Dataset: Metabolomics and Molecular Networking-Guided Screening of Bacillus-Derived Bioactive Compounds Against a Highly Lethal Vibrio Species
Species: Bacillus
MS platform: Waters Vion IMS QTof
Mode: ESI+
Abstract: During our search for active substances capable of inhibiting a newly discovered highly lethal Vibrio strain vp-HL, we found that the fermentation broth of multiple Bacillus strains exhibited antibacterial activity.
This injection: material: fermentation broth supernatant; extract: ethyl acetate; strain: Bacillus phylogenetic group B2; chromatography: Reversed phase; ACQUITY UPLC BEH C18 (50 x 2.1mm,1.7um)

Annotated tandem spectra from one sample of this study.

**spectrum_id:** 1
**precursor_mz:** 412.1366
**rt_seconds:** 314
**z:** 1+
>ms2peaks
Mz = 232.1335; rel = 100; ann = C14H18NO2+
Mz = 215.1082; rel = 82
Mz = 159.0447; rel = 78; ann = C10H7O2+
Mz = 344.0815; rel = 40
Mz = 360.0542; rel = 35
Call: Ion formula C20H23NNaO7+; adduct and structure open. This ion alone may not settle the call.

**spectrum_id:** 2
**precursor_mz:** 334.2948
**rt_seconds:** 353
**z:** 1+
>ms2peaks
Mz = 256.2635; rel = 100; ann = C16H34NO+ (loss of C2H6O3)
Mz = 242.2476; rel = 15; ann = C15H32NO+ (loss of C3H8O3)
Mz = 318.3009; rel = 14
Mz = 286.2740; rel = 3
Call: Ion formula C18H40NO4+; adduct and structure open.

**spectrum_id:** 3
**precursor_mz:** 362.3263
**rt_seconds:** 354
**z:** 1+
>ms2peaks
Mz = 300.2896; rel = 100; ann = C18H38NO2+ (loss of C2H6O2)
Mz = 354.1871; rel = 19
Mz = 362.3256; rel = 12; ann = C20H44NO4+ precursor
Mz = 286.2740; rel = 9; ann = C17H36NO2+ (loss of C3H8O2)
Call: Ion formula C20H44NO4+; adduct and structure open.
Candidates, with the chance of each: CCCCCCCCCCCCN(CCOCCO)CCOCCO as [M+H]+: 0.09; 2-dodecoxyethyl-tris(2-hydroxyethyl)azanium, CCCCCCCCCCCCOCC[N+](CCO)(CCO)CCO as [M]+: 0.03; none of these: 0.88

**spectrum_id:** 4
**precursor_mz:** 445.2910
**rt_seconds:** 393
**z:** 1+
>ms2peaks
Mz = 399.2851; rel = 100; ann = C21H39N2O5+ (loss of CH2O2)
Mz = 354.1893; rel = 72
Mz = 314.1976; rel = 71; ann = C16H28NO5+
Mz = 186.1494; rel = 61; ann = C10H20NO2+
Mz = 445.2930; rel = 52; ann = C22H41N2O7+ precursor
Mz = 214.1450; rel = 40; ann = C11H20NO3+
Mz = 427.2816; rel = 18; ann = C22H39N2O6+ (loss of H2O)
Call: Ion C22H41N2O7+, likely [M+H]+ of C22H40N2O7; structure open. Likely class: Peptidomimetics. This ion alone may not settle the call.

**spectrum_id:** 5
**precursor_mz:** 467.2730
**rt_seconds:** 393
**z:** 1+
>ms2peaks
Mz = 354.1893; rel = 100
Mz = 467.2731; rel = 30; ann = C22H40N2NaO7+ precursor
Mz = 254.1369; rel = 19; ann = C11H21NNaO4+
Mz = 186.1494; rel = 10; ann = C10H20NO2+
Mz = 72.0806; rel = 5; ann = C4H10N+
Mz = 276.1183; rel = 4
Mz = 270.1019; rel = 2
Mz = 353.2054; rel = 2
Mz = 242.1063; rel = 1
Mz = 354.3621; rel = 1
Mz = 156.0342; rel = 1
Call: Ion C22H40N2NaO7+, likely [M+Na]+ of C22H40N2O7; structure open. Likely class: Peptidomimetics.

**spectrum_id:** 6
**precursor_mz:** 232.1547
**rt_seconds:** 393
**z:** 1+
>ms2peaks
Mz = 186.1494; rel = 100; ann = C10H20NO2+ (loss of CH2O2)
Mz = 72.0806; rel = 47; ann = C4H10N+
Mz = 55.0535; rel = 7; ann = C4H7+
Mz = 155.0681; rel = 7
Mz = 223.0656; rel = 4
Mz = 208.1311; rel = 4
Call: Ion formula C11H22NO4+; adduct and structure open. Likely class: Carboxylic acids and derivatives.

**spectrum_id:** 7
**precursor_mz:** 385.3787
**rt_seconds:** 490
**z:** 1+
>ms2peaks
Mz = 324.3265; rel = 100; ann = C21H42NO+ (loss of C2H7NO)
Mz = 358.3676; rel = 9; ann = C22H48NO2+ (loss of HCN)
Mz = 340.3589; rel = 7; ann = C22H46NO+ (loss of CH3NO)
Mz = 326.3365; rel = 5
Call: Ion formula C23H49N2O2+; adduct and structure open.

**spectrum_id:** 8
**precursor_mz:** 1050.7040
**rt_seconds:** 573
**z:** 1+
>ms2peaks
Mz = 1050.7043; rel = 100; ann = C54H96N7O13+ precursor
Mz = 685.4474; rel = 48
Mz = 1032.6956; rel = 15; ann = C54H94N7O12+ (loss of H2O)
Mz = 560.5196; rel = 7
Mz = 937.6169; rel = 6; ann = C48H85N6O12+
Mz = 709.5142; rel = 5
Mz = 681.4577; rel = 4
Mz = 919.6055; rel = 4
Mz = 497.3569; rel = 2
Mz = 701.4679; rel = 2
Mz = 592.4283; rel = 2; ann = C28H58N5O8+
Mz = 568.3710; rel = 2
Mz = 455.2872; rel = 2
Mz = 667.4374; rel = 2
Call: Ion formula C54H96N7O13+; adduct and structure open. Likely class: Peptidomimetics.

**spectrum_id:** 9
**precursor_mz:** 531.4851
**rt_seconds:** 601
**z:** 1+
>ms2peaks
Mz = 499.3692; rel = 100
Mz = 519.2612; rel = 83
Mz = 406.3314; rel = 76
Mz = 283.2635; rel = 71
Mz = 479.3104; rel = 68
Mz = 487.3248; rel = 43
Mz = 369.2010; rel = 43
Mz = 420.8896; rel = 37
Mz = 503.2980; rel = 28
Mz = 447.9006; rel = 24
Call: No confident match or formula.

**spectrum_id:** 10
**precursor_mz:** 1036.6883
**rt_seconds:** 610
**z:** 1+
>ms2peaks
Mz = 1036.6891; rel = 100; ann = C53H94N7O13+ precursor
Mz = 685.4478; rel = 46
Mz = 1018.6789; rel = 17; ann = C53H92N7O12+ (loss of H2O)
Mz = 1022.6762; rel = 10; ann = C52H92N7O13+ (loss of CH2)
Mz = 937.6191; rel = 6; ann = C48H85N6O12+ (loss of C5H9NO)
Mz = 667.4364; rel = 6
Mz = 455.2874; rel = 6
Mz = 905.5998; rel = 5
Mz = 1008.6931; rel = 4; ann = C52H94N7O12+ (loss of CO)
Mz = 596.4219; rel = 4; ann = C27H58N5O9+
Mz = 709.5097; rel = 3
Mz = 923.6057; rel = 3
Mz = 699.4641; rel = 3
Mz = 483.3413; rel = 3
Call: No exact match. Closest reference: Surfactin B, CC(C)CCCCCCCCC1CC(=O)NC(CCC(=O)O)C(=O)NC(CC(C)C)C(=O)NC(CC(C)C)C(=O)NC(C(C)C)C(=O)NC(CC(=O)O)C(=O)NC(CC(C)C)C(=O)NC(CC(C)C)C(=O)O1 ([M+H]+ 1022.6748), shifted by +14.0157 (+CH2). Formula C53H93N7O13, [M+H]+. Treat the relationship as a lead only.
